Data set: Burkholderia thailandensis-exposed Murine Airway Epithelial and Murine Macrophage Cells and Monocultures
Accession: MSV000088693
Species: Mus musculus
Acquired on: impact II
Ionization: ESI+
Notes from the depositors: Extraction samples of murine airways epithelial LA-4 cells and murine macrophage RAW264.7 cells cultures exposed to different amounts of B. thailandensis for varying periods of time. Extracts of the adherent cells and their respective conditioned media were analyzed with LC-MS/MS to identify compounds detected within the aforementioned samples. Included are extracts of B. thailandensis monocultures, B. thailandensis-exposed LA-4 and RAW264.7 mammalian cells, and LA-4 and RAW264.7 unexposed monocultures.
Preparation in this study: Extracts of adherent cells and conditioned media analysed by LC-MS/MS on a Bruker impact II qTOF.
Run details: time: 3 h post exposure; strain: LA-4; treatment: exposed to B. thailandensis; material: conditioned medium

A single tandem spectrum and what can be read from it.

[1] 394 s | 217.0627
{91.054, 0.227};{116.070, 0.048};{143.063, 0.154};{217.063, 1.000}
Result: The ion is C8H13N2O3S+. Estimated probability 0.93.
